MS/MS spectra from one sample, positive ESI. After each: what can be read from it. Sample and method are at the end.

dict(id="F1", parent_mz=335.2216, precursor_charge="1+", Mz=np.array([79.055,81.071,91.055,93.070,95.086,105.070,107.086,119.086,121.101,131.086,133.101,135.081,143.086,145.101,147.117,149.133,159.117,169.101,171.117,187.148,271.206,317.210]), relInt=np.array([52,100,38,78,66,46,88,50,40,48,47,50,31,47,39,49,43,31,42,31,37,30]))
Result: Peaks explained: 107.086 C8H11+, 95.086 C7H11+, 93.070 C7H9+, 81.071 C6H9+. Ion C20H31O4+, likely [M+H]+ of C20H30O4; structure open. Confidence 0.82. It comes off at 715 s.

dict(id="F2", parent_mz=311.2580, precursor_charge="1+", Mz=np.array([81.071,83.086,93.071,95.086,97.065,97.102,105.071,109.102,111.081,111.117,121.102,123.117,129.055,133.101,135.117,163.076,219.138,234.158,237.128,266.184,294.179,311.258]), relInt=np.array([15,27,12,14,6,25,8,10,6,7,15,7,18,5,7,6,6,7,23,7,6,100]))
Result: Main product ions: 129.055 C6H9O3+, 121.102 C9H13+, 97.102 C7H13+, 83.086 C6H11+. The ion is C19H35O3+. Confidence 0.98. It comes off at 694 s.

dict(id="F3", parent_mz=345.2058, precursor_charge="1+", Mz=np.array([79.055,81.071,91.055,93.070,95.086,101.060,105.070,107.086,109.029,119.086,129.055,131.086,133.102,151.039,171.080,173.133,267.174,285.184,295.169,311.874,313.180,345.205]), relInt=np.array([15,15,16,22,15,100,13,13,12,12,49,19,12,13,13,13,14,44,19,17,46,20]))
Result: Assigned ions: 313.180 C20H25O3+, 129.055 C6H9O3+, 101.060 C5H9O2+, 93.070 C7H9+. The ion is C21H29O4+. Confidence 1.00. It comes off at 754 s.

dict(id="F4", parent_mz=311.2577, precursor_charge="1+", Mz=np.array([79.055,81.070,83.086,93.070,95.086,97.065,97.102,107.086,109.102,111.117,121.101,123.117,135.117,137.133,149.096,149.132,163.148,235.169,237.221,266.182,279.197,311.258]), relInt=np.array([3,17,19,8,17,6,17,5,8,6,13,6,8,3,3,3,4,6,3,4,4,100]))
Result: The ion is C19H35O3+. Class: Glycerolipids. Confidence 1.00. It comes off at 719 s.

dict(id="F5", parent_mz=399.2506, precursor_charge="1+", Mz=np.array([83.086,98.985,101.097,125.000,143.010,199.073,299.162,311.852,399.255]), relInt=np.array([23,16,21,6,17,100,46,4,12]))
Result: The ion is C18H40O7P+. Class: Organic phosphoric acids and derivatives. Confidence 1.00. It comes off at 738 s.

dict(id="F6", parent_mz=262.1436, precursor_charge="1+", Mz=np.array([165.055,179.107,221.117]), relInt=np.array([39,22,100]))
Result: The ion is C15H20NO3+. Confidence 0.99. It comes off at 738 s.

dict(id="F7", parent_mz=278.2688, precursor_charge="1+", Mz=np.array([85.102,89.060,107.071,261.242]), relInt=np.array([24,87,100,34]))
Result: Ion C15H36NO3+, likely [M+NH4]+ of C15H32O3; structure open. Class: Organooxygen compounds. Confidence 0.97. It comes off at 751 s.
Possible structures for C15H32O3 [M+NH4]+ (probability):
  2-(2-undecoxyethoxy)ethanol, CCCCCCCCCCCOCCOCCO, p=40%
  2-[2-(9-methyldecoxy)ethoxy]ethanol, CC(C)CCCCCCCCOCCOCCO, p=5%
  none of these, p=55%

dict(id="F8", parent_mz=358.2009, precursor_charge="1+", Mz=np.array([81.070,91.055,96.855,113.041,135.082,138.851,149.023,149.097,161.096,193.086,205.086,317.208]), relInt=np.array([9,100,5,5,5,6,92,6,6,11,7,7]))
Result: Main product ions: 193.086 C11H13O3+, 149.023 C8H5O3+, 91.055 C7H7+, 81.070 C6H9+. Ion C21H28NO4+, likely [M+NH4]+ of C21H24O4; structure open. Class: Benzene and substituted derivatives. Confidence 0.96. It comes off at 745 s.
Possible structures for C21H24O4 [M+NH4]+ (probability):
  1-O-butyl 2-O-(1-phenylpropyl) benzene-1,2-dicarboxylate, CCCCOC(=O)c1ccccc1C(=O)OC(CC)c1ccccc1, p=11%
  1-O-butyl 2-O-(3-phenylpropyl) benzene-1,2-dicarboxylate, CCCCOC(=O)c1ccccc1C(=O)OCCCc1ccccc1, p=6%
  1-O-butyl 3-O-(3-phenylpropyl) benzene-1,3-dicarboxylate, CCCCOC(=O)c1cccc(C(=O)OCCCc2ccccc2)c1, p=3%
  none of these, p=80%

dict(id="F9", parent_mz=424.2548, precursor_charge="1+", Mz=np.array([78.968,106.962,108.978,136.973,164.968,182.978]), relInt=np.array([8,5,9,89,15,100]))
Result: Fragments: 182.978 C4H7O4S2+, 164.968 C4H5O3S2+, 136.973 C3H5O2S2+, 108.978 C2H5OS2+, 106.962 C2H3OS2+, 78.968 CH3S2+. Ion C20H42NO4S2+, likely [M+NH4]+ of C20H38O4S2; structure open. Confidence 0.92. It comes off at 816 s.
Possible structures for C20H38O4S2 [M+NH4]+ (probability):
  CCCCC(CC)COC(=O)CSSCC(=O)OCC(CC)CCCC, p=21%
  CC(C)CCCCCOC(=O)CSSCC(=O)OCCCCCC(C)C, p=7%
  octyl 2-[(2-octoxy-2-oxoethyl)disulfanyl]acetate, CCCCCCCCOC(=O)CSSCC(=O)OCCCCCCCC, p=4%
  CCCCCC(CC)OC(=O)CSSCC(=O)OC(CC)CCCCC, p=4%
  none of these, p=64%

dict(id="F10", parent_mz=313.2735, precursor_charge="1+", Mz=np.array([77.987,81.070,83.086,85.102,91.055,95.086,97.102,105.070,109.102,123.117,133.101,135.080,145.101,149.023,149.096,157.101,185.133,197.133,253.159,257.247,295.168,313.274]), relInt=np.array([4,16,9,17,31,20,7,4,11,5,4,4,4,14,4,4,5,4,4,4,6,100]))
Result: Fragment formulas: 95.086 C7H11+, 91.055 C7H7+. The ion is C19H37O3+. Confidence 0.93. It comes off at 724 s.

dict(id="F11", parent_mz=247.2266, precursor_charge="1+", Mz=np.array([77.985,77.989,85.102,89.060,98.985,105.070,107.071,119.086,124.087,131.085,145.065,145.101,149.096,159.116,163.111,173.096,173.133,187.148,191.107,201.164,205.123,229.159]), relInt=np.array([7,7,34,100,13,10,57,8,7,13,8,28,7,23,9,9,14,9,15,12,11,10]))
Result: Ion C14H31O3+, likely [M+H]+ of C14H30O3; structure open. Confidence 0.96. It comes off at 734 s.
Possible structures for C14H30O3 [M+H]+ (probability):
  2-(2-decoxyethoxy)ethanol, CCCCCCCCCCOCCOCCO, p=37%
  none of these, p=63%

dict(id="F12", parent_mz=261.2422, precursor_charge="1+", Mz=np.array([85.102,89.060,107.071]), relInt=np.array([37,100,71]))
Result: The ion is C15H33O3+. Class: Organooxygen compounds. Confidence 1.00. May be an in-source fragment of F7. It comes off at 751 s.

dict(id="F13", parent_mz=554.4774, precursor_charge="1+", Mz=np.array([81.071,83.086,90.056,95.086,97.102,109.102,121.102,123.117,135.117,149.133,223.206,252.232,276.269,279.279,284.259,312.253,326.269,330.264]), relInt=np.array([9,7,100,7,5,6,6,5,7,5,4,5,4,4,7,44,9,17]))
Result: Ion C33H64NO5+, likely [M+H]+ of C33H63NO5; structure open. Class: Carboxylic acids and derivatives. Confidence 0.98. It comes off at 912 s.
Possible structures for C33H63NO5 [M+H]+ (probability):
  COC(=O)CNC(=O)CC(CCCCCCCCCC(C)C)OC(=O)CCCCCCCCCCCC(C)C (in silico), p=21%
  none of these, p=79%

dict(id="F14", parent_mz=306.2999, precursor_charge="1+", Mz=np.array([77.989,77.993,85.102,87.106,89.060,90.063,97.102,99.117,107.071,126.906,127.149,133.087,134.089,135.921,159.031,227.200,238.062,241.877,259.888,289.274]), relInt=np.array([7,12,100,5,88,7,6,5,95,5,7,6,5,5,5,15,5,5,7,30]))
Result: Assigned ions: 289.274 C17H37O3+, 127.149 C9H19+, 107.071 C4H11O3+, 85.102 C6H13+. Ion C17H40NO3+, likely [M+NH4]+ of C17H36O3; structure open. Class: Organooxygen compounds. Confidence 0.91. It comes off at 750 s.
Possible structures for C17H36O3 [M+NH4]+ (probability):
  2-(2-tridecoxyethoxy)ethanol, CCCCCCCCCCCCCOCCOCCO, p=16%
  2-[2-(11-methyldodecoxy)ethoxy]ethanol, CC(C)CCCCCCCCCCOCCOCCO, p=8%
  CCC(C)CCCCCCCCCOCCOCCO (in silico), p=3%
  none of these, p=73%

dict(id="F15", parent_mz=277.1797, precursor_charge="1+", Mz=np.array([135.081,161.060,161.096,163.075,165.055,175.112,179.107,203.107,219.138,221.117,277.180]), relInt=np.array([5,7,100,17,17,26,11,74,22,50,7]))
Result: Fragments: 221.117 C13H17O3+, 219.138 C14H19O2+, 203.107 C13H15O2+, 175.112 C12H15O+, 163.075 C10H11O2+, 161.096 C11H13O+. The ion is C17H25O3+. Confidence 1.00. It comes off at 736 s.
Possible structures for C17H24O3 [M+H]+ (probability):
  CC(C)(C)C1=CC(=CC(=O)CO)C=C(C(C)(C)C)C1=O, p=10%
  none of these, p=90%

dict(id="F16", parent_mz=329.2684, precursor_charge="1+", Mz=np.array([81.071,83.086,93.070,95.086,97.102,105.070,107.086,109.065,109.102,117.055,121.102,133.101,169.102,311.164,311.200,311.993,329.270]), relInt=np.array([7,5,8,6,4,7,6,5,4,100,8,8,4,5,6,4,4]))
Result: Fragments: 121.102 C9H13+, 117.055 C5H9O3+, 93.070 C7H9+. Ion formula probably C19H37O4+. Confidence 0.89. It comes off at 715 s.

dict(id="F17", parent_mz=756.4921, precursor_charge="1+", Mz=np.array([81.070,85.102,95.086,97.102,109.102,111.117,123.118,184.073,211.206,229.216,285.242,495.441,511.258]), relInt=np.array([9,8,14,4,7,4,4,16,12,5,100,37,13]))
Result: Fragments are those of a sulfoquinovosyldiacylglycerol. Mass fits SQDG 14:0_14:0, C37H70O12S, as [M+NH4]+. It comes off at 909 s.

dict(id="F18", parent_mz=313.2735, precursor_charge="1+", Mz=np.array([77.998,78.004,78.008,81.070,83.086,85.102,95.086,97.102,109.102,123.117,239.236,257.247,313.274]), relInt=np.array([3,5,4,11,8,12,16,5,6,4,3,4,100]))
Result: Assigned ions: 95.086 C7H11+, 85.102 C6H13+. The ion is C19H37O3+. Class: Glycerolipids. Confidence 1.00. It comes off at 884 s.

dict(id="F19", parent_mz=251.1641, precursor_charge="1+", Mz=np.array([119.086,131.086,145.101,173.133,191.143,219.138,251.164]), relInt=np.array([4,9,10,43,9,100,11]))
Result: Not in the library, but it fragments like Methyl jasmonate (CCC=CCC1C(=O)CCC1CC(=O)OC) offset by +26.0157 = +C2H2. Likely C15H22O3, observed as [M+H]+. The link is tentative. It comes off at 687 s.

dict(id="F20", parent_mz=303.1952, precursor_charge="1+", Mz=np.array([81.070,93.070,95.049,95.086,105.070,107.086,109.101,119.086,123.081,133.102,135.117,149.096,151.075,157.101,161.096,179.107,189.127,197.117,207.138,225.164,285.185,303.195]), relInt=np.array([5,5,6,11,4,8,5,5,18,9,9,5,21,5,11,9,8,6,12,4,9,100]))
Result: Main product ions: 207.138 C13H19O2+, 161.096 C11H13O+, 151.075 C9H11O2+, 123.081 C8H11O+. The ion is C19H27O3+. Confidence 1.00. It comes off at 692 s.

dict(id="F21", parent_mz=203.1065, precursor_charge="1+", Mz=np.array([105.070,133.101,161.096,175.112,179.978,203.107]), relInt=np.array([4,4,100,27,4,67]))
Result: The ion is C13H15O2+. Confidence 1.00. It comes off at 736 s.

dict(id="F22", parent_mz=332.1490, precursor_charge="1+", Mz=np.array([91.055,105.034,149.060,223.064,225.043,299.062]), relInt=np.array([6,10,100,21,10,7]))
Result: Main product ions: 149.060 C9H9O2+, 105.034 C7H5O+. [M+NH4]+ of C18H18O5: Diethylene glycol dibenzoate, O=C(OCCOCCOC(=O)c1ccccc1)c1ccccc1. Class: Benzene and substituted derivatives. Confidence 0.92. It comes off at 712 s.
Possible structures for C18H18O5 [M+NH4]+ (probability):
  Diethylene glycol dibenzoate, O=C(OCCOCCOC(=O)c1ccccc1)c1ccccc1, p=92%
  none of these, p=8%

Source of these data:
Source given for the study: environmental samples
MS platform: Q Exactive
Preparation in this study: Solid-phase extracted (PPL) seawater DOM; native spray infusion with or without metal mix (Fe) addition; Q Exactive.
This injection: setting: California Current Ecosystem surface seawater; method: native electrospray, Q Exactive; material: surface seawater DOM (PPL extract); treatment: metal mix added
Project: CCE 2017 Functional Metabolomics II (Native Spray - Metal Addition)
Keywords: DOM, Native ESI, Functional Metabolomics
